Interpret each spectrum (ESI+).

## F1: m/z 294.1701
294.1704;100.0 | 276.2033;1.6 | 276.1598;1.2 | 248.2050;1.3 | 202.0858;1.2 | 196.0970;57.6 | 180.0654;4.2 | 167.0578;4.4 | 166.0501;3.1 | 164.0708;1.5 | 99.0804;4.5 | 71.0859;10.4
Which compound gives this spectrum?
Composition C16H24NO4+; not identified further. Retention time: 4.6 min.
Peaks:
  m/z 294.1704 C16H24NO4+ precursor
  m/z 196.0970 C10H14NO3+
  m/z 180.0654 C9H10NO3+
  m/z 166.0501 C8H8NO3+
  m/z 99.0804 C6H11O+
  m/z 71.0859 C5H11+

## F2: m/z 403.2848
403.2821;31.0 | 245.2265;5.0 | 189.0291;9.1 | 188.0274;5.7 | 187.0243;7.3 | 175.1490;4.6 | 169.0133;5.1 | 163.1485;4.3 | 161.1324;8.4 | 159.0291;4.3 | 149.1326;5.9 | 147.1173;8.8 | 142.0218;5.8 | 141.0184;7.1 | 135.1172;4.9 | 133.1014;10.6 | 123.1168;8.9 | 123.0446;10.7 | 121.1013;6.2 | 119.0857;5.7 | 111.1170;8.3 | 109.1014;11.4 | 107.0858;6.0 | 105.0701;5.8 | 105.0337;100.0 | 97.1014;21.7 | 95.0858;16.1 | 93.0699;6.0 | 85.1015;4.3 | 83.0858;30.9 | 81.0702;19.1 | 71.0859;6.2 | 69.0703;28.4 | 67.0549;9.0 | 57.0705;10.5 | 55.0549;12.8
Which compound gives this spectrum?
Composition C25H39O4+; not identified further. Retention time: 6.1 min.
Peaks:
  m/z 403.2821 C25H39O4+ precursor
  m/z 245.2265 C18H29+
  m/z 175.1490 C13H19+
  m/z 163.1485 C12H19+
  m/z 161.1324 C12H17+
  m/z 149.1326 C11H17+
  m/z 147.1173 C11H15+
  m/z 141.0184 C6H5O4+
  m/z 135.1172 C10H15+
  m/z 133.1014 C10H13+
  m/z 123.1168 C9H15+
  m/z 123.0446 C7H7O2+
  m/z 121.1013 C9H13+
  m/z 119.0857 C9H11+
  m/z 111.1170 C8H15+
  m/z 109.1014 C8H13+
  m/z 107.0858 C8H11+
  m/z 105.0701 C8H9+
  m/z 105.0337 C7H5O+
  m/z 97.1014 C7H13+
  m/z 95.0858 C7H11+
  m/z 93.0699 C7H9+
  m/z 85.1015 C6H13+
  m/z 83.0858 C6H11+
  m/z 81.0702 C6H9+
  m/z 71.0859 C5H11+
  m/z 69.0703 C5H9+
  m/z 67.0549 C5H7+
  m/z 57.0705 C4H9+
  m/z 55.0549 C4H7+

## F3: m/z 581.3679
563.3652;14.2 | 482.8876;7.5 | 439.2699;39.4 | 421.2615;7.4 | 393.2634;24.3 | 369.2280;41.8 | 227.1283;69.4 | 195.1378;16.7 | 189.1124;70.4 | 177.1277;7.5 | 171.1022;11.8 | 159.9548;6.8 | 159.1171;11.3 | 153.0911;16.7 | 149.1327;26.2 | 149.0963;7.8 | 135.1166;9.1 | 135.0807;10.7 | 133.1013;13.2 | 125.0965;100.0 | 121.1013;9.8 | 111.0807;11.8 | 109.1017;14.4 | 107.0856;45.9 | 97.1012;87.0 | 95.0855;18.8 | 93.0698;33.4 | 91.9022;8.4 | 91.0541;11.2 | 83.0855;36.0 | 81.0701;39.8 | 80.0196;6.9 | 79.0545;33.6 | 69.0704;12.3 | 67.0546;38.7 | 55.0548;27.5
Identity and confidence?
Composition C32H53O9+; not identified further. Retention time: 5.0 min.
Peaks:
  m/z 439.2699 C24H39O7+
  m/z 393.2634 C23H37O5+
  m/z 369.2280 C20H33O6+
  m/z 227.1283 C12H19O4+
  m/z 195.1378 C12H19O2+
  m/z 189.1124 C9H17O4+
  m/z 177.1277 C12H17O+
  m/z 171.1022 C9H15O3+
  m/z 159.1171 C12H15+
  m/z 153.0911 C9H13O2+
  m/z 149.1327 C11H17+
  m/z 149.0963 C10H13O+
  m/z 135.1166 C10H15+
  m/z 135.0807 C9H11O+
  m/z 133.1013 C10H13+
  m/z 125.0965 C8H13O+
  m/z 121.1013 C9H13+
  m/z 111.0807 C7H11O+
  m/z 109.1017 C8H13+
  m/z 107.0856 C8H11+
  m/z 97.1012 C7H13+
  m/z 95.0855 C7H11+
  m/z 93.0698 C7H9+
  m/z 91.0541 C7H7+
  m/z 83.0855 C6H11+
  m/z 81.0701 C6H9+
  m/z 79.0545 C6H7+
  m/z 69.0704 C5H9+
  m/z 67.0546 C5H7+
  m/z 55.0548 C4H7+

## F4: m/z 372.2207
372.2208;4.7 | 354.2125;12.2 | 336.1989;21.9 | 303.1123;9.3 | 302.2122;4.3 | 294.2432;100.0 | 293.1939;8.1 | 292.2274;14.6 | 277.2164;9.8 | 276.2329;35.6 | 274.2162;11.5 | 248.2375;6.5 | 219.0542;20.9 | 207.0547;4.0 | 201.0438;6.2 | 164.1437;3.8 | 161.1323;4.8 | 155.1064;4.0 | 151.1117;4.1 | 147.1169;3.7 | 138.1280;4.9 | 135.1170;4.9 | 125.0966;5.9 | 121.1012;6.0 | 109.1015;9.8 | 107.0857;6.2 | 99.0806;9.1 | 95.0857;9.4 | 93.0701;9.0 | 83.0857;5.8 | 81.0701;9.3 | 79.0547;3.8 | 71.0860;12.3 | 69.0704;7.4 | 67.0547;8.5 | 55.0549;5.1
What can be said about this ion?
Composition C19H34NO4S+; not identified further. Retention time: 4.4 min.
Peaks:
  m/z 372.2208 C19H34NO4S+ precursor
  m/z 336.1989 C19H30NO2S+
  m/z 302.2122 C19H28NO2+
  m/z 294.2432 C18H32NO2+
  m/z 293.1939 C18H29OS+
  m/z 292.2274 C18H30NO2+
  m/z 277.2164 C18H29O2+
  m/z 276.2329 C18H30NO+
  m/z 274.2162 C18H28NO+
  m/z 248.2375 C17H30N+
  m/z 161.1323 C12H17+
  m/z 155.1064 C9H15O2+
  m/z 151.1117 C10H15O+
  m/z 138.1280 C9H16N+
  m/z 135.1170 C10H15+
  m/z 125.0966 C8H13O+
  m/z 121.1012 C9H13+
  m/z 109.1015 C8H13+
  m/z 107.0857 C8H11+
  m/z 99.0806 C6H11O+
  m/z 95.0857 C7H11+
  m/z 93.0701 C7H9+
  m/z 83.0857 C6H11+
  m/z 81.0701 C6H9+
  m/z 71.0860 C5H11+
  m/z 69.0704 C5H9+
  m/z 67.0547 C5H7+
  m/z 55.0549 C4H7+

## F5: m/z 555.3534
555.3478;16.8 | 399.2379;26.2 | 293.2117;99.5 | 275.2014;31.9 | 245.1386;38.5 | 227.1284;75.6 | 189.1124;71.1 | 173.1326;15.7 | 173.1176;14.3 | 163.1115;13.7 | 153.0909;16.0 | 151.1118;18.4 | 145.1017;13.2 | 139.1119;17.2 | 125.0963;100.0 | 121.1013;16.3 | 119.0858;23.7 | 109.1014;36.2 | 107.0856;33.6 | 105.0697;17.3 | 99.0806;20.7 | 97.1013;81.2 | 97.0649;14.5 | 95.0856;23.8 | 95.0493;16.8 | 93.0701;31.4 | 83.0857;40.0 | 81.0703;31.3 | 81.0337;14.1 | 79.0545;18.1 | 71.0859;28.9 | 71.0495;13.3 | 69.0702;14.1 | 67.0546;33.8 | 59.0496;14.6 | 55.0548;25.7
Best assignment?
Ion formula probably C30H51O9+. Retention time: 4.6 min.
Peaks:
  m/z 555.3478 C30H51O9+ precursor
  m/z 399.2379 C21H35O7+
  m/z 293.2117 C18H29O3+
  m/z 275.2014 C18H27O2+
  m/z 245.1386 C12H21O5+
  m/z 227.1284 C12H19O4+
  m/z 189.1124 C9H17O4+
  m/z 173.1326 C13H17+
  m/z 173.1176 C9H17O3+
  m/z 163.1115 C11H15O+
  m/z 153.0909 C9H13O2+
  m/z 151.1118 C10H15O+
  m/z 145.1017 C11H13+
  m/z 139.1119 C9H15O+
  m/z 125.0963 C8H13O+
  m/z 121.1013 C9H13+
  m/z 119.0858 C9H11+
  m/z 109.1014 C8H13+
  m/z 107.0856 C8H11+
  m/z 105.0697 C8H9+
  m/z 99.0806 C6H11O+
  m/z 97.1013 C7H13+
  m/z 97.0649 C6H9O+
  m/z 95.0856 C7H11+
  m/z 95.0493 C6H7O+
  m/z 93.0701 C7H9+
  m/z 83.0857 C6H11+
  m/z 81.0703 C6H9+
  m/z 81.0337 C5H5O+
  m/z 79.0545 C6H7+
  m/z 71.0859 C5H11+
  m/z 71.0495 C4H7O+
  m/z 69.0702 C5H9+
  m/z 67.0546 C5H7+
  m/z 59.0496 C3H7O+
  m/z 55.0548 C4H7+

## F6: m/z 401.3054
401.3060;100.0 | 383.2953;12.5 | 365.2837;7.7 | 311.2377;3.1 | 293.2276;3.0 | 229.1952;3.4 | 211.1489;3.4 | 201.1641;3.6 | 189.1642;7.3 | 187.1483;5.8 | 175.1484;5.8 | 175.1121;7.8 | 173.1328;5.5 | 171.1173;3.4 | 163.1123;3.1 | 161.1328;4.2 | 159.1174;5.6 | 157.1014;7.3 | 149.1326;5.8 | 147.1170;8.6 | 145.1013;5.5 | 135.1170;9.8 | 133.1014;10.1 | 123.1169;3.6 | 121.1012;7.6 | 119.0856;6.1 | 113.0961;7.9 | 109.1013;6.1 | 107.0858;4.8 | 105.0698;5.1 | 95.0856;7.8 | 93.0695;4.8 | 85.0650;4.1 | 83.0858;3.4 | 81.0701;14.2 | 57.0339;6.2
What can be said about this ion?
Level 3: related to the [M+H-H2O]+ ion of Deoxycholic acid, CC(CCC(=O)O)C1CCC2C3CCC4CC(O)CCC4(C)C3CC(O)C12C, with +C2H2 (+26.0157 Da). 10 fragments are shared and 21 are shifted. That gives C26H41O3+. The scaffold is a hypothesis. Retention time: 5.3 min.
Peaks:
  m/z 401.3060 C26H41O3+ precursor
  m/z 383.2953 C26H39O2+
  m/z 365.2837 C26H37O+
  m/z 229.1952 C17H25+
  m/z 211.1489 C16H19+
  m/z 201.1641 C15H21+
  m/z 189.1642 C14H21+
  m/z 187.1483 C14H19+
  m/z 175.1484 C13H19+
  m/z 173.1328 C13H17+
  m/z 171.1173 C13H15+
  m/z 161.1328 C12H17+
  m/z 159.1174 C12H15+
  m/z 157.1014 C12H13+
  m/z 149.1326 C11H17+
  m/z 147.1170 C11H15+
  m/z 145.1013 C11H13+
  m/z 135.1170 C10H15+
  m/z 133.1014 C10H13+
  m/z 123.1169 C9H15+
  m/z 121.1012 C9H13+
  m/z 119.0856 C9H11+
  m/z 109.1013 C8H13+
  m/z 107.0858 C8H11+
  m/z 105.0698 C8H9+
  m/z 95.0856 C7H11+
  m/z 93.0695 C7H9+
  m/z 85.0650 C5H9O+
  m/z 83.0858 C6H11+
  m/z 81.0701 C6H9+

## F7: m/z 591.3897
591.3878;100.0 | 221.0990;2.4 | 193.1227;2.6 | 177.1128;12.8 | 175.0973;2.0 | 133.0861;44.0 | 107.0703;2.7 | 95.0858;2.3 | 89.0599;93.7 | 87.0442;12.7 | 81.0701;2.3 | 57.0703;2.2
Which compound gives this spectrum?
Best formula C34H54O8 as [M+H]+; not identified further. Retention time: 5.8 min.
Peaks:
  m/z 591.3878 C34H55O8+ precursor
  m/z 87.0442 C4H7O2+

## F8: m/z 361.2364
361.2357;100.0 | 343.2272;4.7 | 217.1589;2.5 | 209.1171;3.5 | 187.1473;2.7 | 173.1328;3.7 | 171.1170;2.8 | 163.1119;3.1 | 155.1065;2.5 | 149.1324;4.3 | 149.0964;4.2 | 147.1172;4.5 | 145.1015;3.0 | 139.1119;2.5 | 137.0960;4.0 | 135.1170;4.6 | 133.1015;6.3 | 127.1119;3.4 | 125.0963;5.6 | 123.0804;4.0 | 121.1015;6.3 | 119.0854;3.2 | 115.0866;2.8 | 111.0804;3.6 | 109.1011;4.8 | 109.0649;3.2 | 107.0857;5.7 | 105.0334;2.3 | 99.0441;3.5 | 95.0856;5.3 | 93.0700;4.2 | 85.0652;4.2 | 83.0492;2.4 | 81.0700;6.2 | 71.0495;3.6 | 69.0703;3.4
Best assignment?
Composition C22H33O4+; not identified further. Retention time: 4.4 min.
Peaks:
  m/z 361.2357 C22H33O4+ precursor
  m/z 343.2272 C22H31O3+
  m/z 217.1589 C15H21O+
  m/z 209.1171 C12H17O3+
  m/z 173.1328 C13H17+
  m/z 171.1170 C13H15+
  m/z 163.1119 C11H15O+
  m/z 155.1065 C9H15O2+
  m/z 149.1324 C11H17+
  m/z 149.0964 C10H13O+
  m/z 147.1172 C11H15+
  m/z 145.1015 C11H13+
  m/z 139.1119 C9H15O+
  m/z 137.0960 C9H13O+
  m/z 135.1170 C10H15+
  m/z 133.1015 C10H13+
  m/z 127.1119 C8H15O+
  m/z 125.0963 C8H13O+
  m/z 123.0804 C8H11O+
  m/z 121.1015 C9H13+
  m/z 119.0854 C9H11+
  m/z 111.0804 C7H11O+
  m/z 109.1011 C8H13+
  m/z 109.0649 C7H9O+
  m/z 107.0857 C8H11+
  m/z 105.0334 C7H5O+
  m/z 99.0441 C5H7O2+
  m/z 95.0856 C7H11+
  m/z 93.0700 C7H9+
  m/z 85.0652 C5H9O+
  m/z 83.0492 C5H7O+
  m/z 81.0700 C6H9+
  m/z 71.0495 C4H7O+
  m/z 69.0703 C5H9+

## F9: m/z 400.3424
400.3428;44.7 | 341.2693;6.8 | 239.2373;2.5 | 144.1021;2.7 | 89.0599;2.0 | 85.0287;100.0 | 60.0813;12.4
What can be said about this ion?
Composition C23H46NO4+; not identified further. Class: Fatty Acyls. Retention time: 5.6 min.
Peaks:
  m/z 400.3428 C23H46NO4+ precursor
  m/z 341.2693 C20H37O4+
  m/z 85.0287 C4H5O2+
  m/z 60.0813 C3H10N+

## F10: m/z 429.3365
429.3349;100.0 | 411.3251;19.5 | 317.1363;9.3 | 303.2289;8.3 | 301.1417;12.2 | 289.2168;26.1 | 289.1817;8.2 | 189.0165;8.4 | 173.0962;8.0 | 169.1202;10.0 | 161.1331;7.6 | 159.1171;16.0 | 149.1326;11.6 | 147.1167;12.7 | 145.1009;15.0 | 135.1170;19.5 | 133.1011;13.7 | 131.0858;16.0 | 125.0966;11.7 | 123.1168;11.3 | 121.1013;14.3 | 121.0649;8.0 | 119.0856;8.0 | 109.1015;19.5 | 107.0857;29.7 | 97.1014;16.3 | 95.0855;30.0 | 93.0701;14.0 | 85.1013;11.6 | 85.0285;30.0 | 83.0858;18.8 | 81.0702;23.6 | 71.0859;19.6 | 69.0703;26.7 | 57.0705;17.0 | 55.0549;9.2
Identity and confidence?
Composition C28H45O3+; not identified further. Retention time: 6.1 min.
Peaks:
  m/z 429.3349 C28H45O3+ precursor
  m/z 411.3251 C28H43O2+
  m/z 289.2168 C19H29O2+
  m/z 173.0962 C12H13O+
  m/z 161.1331 C12H17+
  m/z 159.1171 C12H15+
  m/z 149.1326 C11H17+
  m/z 147.1167 C11H15+
  m/z 145.1009 C11H13+
  m/z 135.1170 C10H15+
  m/z 133.1011 C10H13+
  m/z 131.0858 C10H11+
  m/z 125.0966 C8H13O+
  m/z 123.1168 C9H15+
  m/z 121.1013 C9H13+
  m/z 121.0649 C8H9O+
  m/z 119.0856 C9H11+
  m/z 109.1015 C8H13+
  m/z 107.0857 C8H11+
  m/z 97.1014 C7H13+
  m/z 95.0855 C7H11+
  m/z 93.0701 C7H9+
  m/z 85.1013 C6H13+
  m/z 85.0285 C4H5O2+
  m/z 83.0858 C6H11+
  m/z 81.0702 C6H9+
  m/z 71.0859 C5H11+
  m/z 69.0703 C5H9+
  m/z 57.0705 C4H9+
  m/z 55.0549 C4H7+

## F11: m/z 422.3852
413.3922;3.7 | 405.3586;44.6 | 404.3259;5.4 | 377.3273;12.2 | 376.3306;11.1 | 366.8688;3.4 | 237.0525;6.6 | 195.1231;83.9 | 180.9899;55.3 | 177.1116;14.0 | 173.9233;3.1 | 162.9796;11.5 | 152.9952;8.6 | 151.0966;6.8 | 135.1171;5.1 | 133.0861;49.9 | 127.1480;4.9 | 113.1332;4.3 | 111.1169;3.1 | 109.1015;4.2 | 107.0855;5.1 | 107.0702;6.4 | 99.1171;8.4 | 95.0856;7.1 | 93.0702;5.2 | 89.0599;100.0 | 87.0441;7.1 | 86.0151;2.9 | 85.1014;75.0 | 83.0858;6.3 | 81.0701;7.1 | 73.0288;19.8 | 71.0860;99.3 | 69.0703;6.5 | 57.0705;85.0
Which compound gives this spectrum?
Likely formula C23H48O5 ([M+NH4]+, ion C23H52NO5+). Retention time: 6.3 min.
Peaks:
  m/z 405.3586 C23H49O5+
  m/z 377.3273 C21H45O5+
  m/z 195.1231 C8H19O5+
  m/z 151.0966 C6H15O4+
  m/z 135.1171 C10H15+
  m/z 127.1480 C9H19+
  m/z 113.1332 C8H17+
  m/z 109.1015 C8H13+
  m/z 107.0855 C8H11+
  m/z 107.0702 C4H11O3+
  m/z 99.1171 C7H15+
  m/z 95.0856 C7H11+
  m/z 93.0702 C7H9+
  m/z 87.0441 C4H7O2+
  m/z 85.1014 C6H13+
  m/z 83.0858 C6H11+
  m/z 81.0701 C6H9+
  m/z 73.0288 C3H5O2+
  m/z 71.0860 C5H11+
  m/z 69.0703 C5H9+
  m/z 57.0705 C4H9+
Ranked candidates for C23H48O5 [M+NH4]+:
  2-[2-[2-(2-pentadecoxyethoxy)ethoxy]ethoxy]ethanol, CCCCCCCCCCCCCCCOCCOCCOCCOCCO 62%
  none of these 38%

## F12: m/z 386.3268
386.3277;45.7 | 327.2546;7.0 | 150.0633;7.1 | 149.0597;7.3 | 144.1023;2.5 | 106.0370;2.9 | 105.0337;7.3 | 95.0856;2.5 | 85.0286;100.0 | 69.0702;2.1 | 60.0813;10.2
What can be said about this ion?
CAR 15:0, C22H43NO4, [M+H]+; acylcarnitine by its class-specific fragments. Retention time: 5.3 min.
Peaks:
  m/z 386.3277 C22H44NO4+ precursor
  m/z 327.2546 C19H35O4+
  m/z 149.0597 C9H9O2+
  m/z 105.0337 C7H5O+
  m/z 85.0286 C4H5O2+
  m/z 60.0813 C3H10N+

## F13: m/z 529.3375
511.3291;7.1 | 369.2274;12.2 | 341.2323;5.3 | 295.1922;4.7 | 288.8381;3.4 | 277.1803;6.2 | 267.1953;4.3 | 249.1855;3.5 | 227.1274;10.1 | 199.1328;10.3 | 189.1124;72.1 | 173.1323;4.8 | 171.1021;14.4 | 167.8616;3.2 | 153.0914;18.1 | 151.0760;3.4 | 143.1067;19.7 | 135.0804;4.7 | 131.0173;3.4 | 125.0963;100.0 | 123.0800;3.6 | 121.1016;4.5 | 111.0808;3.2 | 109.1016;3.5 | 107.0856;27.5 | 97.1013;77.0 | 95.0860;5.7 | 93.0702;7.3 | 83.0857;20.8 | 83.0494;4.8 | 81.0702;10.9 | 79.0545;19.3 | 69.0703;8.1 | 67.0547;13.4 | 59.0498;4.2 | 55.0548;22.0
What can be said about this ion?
Ion formula probably C28H49O9+. This ion alone may not settle the call. Retention time: 4.6 min.
Peaks:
  m/z 511.3291 C28H47O8+
  m/z 369.2274 C20H33O6+
  m/z 341.2323 C19H33O5+
  m/z 277.1803 C17H25O3+
  m/z 267.1953 C16H27O3+
  m/z 227.1274 C12H19O4+
  m/z 199.1328 C11H19O3+
  m/z 189.1124 C9H17O4+
  m/z 173.1323 C13H17+
  m/z 171.1021 C9H15O3+
  m/z 153.0914 C9H13O2+
  m/z 143.1067 C8H15O2+
  m/z 135.0804 C9H11O+
  m/z 125.0963 C8H13O+
  m/z 121.1016 C9H13+
  m/z 107.0856 C8H11+
  m/z 97.1013 C7H13+
  m/z 95.0860 C7H11+
  m/z 93.0702 C7H9+
  m/z 83.0857 C6H11+
  m/z 83.0494 C5H7O+
  m/z 81.0702 C6H9+
  m/z 79.0545 C6H7+
  m/z 69.0703 C5H9+
  m/z 67.0547 C5H7+
  m/z 59.0498 C3H7O+
  m/z 55.0548 C4H7+

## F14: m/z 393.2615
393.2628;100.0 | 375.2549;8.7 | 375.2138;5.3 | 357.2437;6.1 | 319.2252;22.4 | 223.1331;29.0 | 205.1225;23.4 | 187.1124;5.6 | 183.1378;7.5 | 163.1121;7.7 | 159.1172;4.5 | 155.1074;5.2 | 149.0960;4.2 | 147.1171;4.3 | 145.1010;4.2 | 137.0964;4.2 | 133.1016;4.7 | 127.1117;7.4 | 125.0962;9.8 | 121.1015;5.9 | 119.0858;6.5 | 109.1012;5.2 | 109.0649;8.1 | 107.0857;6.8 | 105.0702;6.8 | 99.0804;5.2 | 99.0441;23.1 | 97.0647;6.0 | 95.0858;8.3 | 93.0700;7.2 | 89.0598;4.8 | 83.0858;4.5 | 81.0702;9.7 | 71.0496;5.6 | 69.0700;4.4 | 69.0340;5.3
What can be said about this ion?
Composition C23H37O5+; not identified further. Retention time: 4.4 min.
Peaks:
  m/z 393.2628 C23H37O5+ precursor
  m/z 375.2549 C23H35O4+
  m/z 357.2437 C23H33O3+
  m/z 223.1331 C13H19O3+
  m/z 205.1225 C13H17O2+
  m/z 187.1124 C13H15O+
  m/z 183.1378 C11H19O2+
  m/z 163.1121 C11H15O+
  m/z 159.1172 C12H15+
  m/z 155.1074 C9H15O2+
  m/z 149.0960 C10H13O+
  m/z 147.1171 C11H15+
  m/z 145.1010 C11H13+
  m/z 137.0964 C9H13O+
  m/z 133.1016 C10H13+
  m/z 127.1117 C8H15O+
  m/z 125.0962 C8H13O+
  m/z 121.1015 C9H13+
  m/z 119.0858 C9H11+
  m/z 109.1012 C8H13+
  m/z 109.0649 C7H9O+
  m/z 107.0857 C8H11+
  m/z 105.0702 C8H9+
  m/z 99.0804 C6H11O+
  m/z 99.0441 C5H7O2+
  m/z 97.0647 C6H9O+
  m/z 95.0858 C7H11+
  m/z 93.0700 C7H9+
  m/z 83.0858 C6H11+
  m/z 81.0702 C6H9+
  m/z 71.0496 C4H7O+
  m/z 69.0700 C5H9+
  m/z 69.0340 C4H5O+

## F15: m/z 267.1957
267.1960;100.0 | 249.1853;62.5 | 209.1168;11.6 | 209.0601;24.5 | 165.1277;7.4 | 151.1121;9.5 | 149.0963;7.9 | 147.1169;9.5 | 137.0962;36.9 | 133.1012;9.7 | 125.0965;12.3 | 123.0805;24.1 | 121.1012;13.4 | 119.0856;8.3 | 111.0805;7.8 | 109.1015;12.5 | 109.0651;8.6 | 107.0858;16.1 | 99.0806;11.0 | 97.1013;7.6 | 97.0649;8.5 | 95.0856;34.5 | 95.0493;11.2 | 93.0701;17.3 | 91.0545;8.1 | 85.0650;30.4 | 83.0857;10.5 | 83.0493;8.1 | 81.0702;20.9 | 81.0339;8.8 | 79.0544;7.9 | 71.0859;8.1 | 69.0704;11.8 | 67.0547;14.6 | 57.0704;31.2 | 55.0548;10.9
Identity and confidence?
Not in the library, but it fragments like FA 18:3;O offset by -28.0313 = -C2H4. (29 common, 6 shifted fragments) That gives C16H26O3 ([M+H]+). Probably C2H4 fewer (chain two carbons shorter); the site is not known. The link is tentative. Retention time: 4.5 min.
Peaks:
  m/z 267.1960 C16H27O3+ precursor
  m/z 249.1853 C16H25O2+
  m/z 165.1277 C11H17O+
  m/z 151.1121 C10H15O+
  m/z 147.1169 C11H15+
  m/z 137.0962 C9H13O+
  m/z 133.1012 C10H13+
  m/z 125.0965 C8H13O+
  m/z 123.0805 C8H11O+
  m/z 121.1012 C9H13+
  m/z 119.0856 C9H11+
  m/z 109.1015 C8H13+
  m/z 109.0651 C7H9O+
  m/z 107.0858 C8H11+
  m/z 99.0806 C6H11O+
  m/z 97.1013 C7H13+
  m/z 97.0649 C6H9O+
  m/z 95.0856 C7H11+
  m/z 95.0493 C6H7O+
  m/z 93.0701 C7H9+
  m/z 91.0545 C7H7+
  m/z 85.0650 C5H9O+
  m/z 83.0857 C6H11+
  m/z 83.0493 C5H7O+
  m/z 81.0702 C6H9+
  m/z 81.0339 C5H5O+
  m/z 79.0544 C6H7+
  m/z 71.0859 C5H11+
  m/z 69.0704 C5H9+
  m/z 67.0547 C5H7+
  m/z 57.0704 C4H9+
  m/z 55.0548 C4H7+

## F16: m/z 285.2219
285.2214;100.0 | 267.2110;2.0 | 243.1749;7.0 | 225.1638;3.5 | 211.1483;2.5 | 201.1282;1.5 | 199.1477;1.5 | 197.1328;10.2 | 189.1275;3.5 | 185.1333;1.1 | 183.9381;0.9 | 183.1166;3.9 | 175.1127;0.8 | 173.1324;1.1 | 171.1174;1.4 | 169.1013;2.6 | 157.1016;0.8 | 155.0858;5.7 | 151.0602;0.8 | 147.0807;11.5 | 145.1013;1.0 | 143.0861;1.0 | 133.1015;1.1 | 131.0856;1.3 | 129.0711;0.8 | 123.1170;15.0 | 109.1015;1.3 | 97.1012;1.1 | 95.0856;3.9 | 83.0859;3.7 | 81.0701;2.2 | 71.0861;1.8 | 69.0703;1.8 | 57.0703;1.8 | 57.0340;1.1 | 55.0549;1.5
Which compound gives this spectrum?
Likely formula C20H28O ([M+H]+, ion C20H29O+). Retention time: 6.4 min.
Peaks:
  m/z 285.2214 C20H29O+ precursor
  m/z 267.2110 C20H27+
  m/z 243.1749 C17H23O+
  m/z 225.1638 C17H21+
  m/z 211.1483 C16H19+
  m/z 201.1282 C14H17O+
  m/z 199.1477 C15H19+
  m/z 197.1328 C15H17+
  m/z 189.1275 C13H17O+
  m/z 185.1333 C14H17+
  m/z 183.1166 C14H15+
  m/z 175.1127 C12H15O+
  m/z 173.1324 C13H17+
  m/z 171.1174 C13H15+
  m/z 169.1013 C13H13+
  m/z 157.1016 C12H13+
  m/z 155.0858 C12H11+
  m/z 147.0807 C10H11O+
  m/z 145.1013 C11H13+
  m/z 143.0861 C11H11+
  m/z 133.1015 C10H13+
  m/z 131.0856 C10H11+
  m/z 123.1170 C9H15+
  m/z 109.1015 C8H13+
  m/z 97.1012 C7H13+
  m/z 95.0856 C7H11+
  m/z 83.0859 C6H11+
  m/z 81.0701 C6H9+
  m/z 71.0861 C5H11+
  m/z 69.0703 C5H9+
  m/z 57.0703 C4H9+
  m/z 57.0340 C3H5O+
  m/z 55.0549 C4H7+
Ranked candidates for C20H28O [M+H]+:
  7-Dehydroabietanone, CC(C)c1ccc2c(c1)C(=O)CC1C(C)(C)CCCC21C 49%
  none of these 51%

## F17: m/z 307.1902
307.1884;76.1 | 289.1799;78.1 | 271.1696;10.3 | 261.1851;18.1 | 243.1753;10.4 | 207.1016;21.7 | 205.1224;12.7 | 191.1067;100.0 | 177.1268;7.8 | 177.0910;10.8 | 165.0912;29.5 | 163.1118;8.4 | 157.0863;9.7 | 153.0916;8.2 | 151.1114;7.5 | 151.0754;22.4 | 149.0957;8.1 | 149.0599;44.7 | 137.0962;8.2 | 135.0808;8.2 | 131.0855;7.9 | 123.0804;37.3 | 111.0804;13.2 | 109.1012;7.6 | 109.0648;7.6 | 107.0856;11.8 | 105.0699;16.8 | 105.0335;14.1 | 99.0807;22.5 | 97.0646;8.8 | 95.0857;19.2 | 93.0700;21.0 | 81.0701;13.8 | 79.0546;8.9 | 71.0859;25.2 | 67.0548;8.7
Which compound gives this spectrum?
Unassigned. Retention time: 4.3 min.

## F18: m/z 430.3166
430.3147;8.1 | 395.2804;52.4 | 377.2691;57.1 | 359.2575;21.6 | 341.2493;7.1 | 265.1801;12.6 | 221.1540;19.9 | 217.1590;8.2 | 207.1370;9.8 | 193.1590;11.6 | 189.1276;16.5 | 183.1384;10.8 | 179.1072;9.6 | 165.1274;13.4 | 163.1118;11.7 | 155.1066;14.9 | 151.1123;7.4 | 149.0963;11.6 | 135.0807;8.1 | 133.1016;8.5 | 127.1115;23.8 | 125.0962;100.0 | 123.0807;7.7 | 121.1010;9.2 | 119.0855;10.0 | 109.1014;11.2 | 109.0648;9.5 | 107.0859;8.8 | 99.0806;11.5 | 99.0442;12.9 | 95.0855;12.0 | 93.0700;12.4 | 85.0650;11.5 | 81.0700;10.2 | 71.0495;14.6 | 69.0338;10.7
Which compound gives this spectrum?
Likely formula C23H40O6 ([M+NH4]+, ion C23H44NO6+). Retention time: 4.3 min.
Peaks:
  m/z 430.3147 C23H44NO6+ precursor
  m/z 395.2804 C23H39O5+
  m/z 377.2691 C23H37O4+
  m/z 359.2575 C23H35O3+
  m/z 341.2493 C23H33O2+
  m/z 221.1540 C14H21O2+
  m/z 217.1590 C15H21O+
  m/z 193.1590 C13H21O+
  m/z 189.1276 C13H17O+
  m/z 183.1384 C11H19O2+
  m/z 179.1072 C11H15O2+
  m/z 165.1274 C11H17O+
  m/z 163.1118 C11H15O+
  m/z 155.1066 C9H15O2+
  m/z 151.1123 C10H15O+
  m/z 149.0963 C10H13O+
  m/z 135.0807 C9H11O+
  m/z 133.1016 C10H13+
  m/z 127.1115 C8H15O+
  m/z 125.0962 C8H13O+
  m/z 123.0807 C8H11O+
  m/z 121.1010 C9H13+
  m/z 119.0855 C9H11+
  m/z 109.1014 C8H13+
  m/z 109.0648 C7H9O+
  m/z 107.0859 C8H11+
  m/z 99.0806 C6H11O+
  m/z 99.0442 C5H7O2+
  m/z 95.0855 C7H11+
  m/z 93.0700 C7H9+
  m/z 85.0650 C5H9O+
  m/z 81.0700 C6H9+
  m/z 71.0495 C4H7O+
  m/z 69.0338 C4H5O+

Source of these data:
Species: Homo sapiens
Mass spectrometer: Q Exactive
Study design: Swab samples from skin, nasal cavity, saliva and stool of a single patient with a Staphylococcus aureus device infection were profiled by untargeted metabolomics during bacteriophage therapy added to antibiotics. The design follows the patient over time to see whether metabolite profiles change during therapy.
Extract: methanol-water (4:1)
Method: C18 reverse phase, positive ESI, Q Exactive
Time: day 9
Material: saliva swab
Treatment: bacteriophage therapy with antibiotics
Clinical group: Staphylococcus aureus device infection
Project: Bacteriophage
Accession: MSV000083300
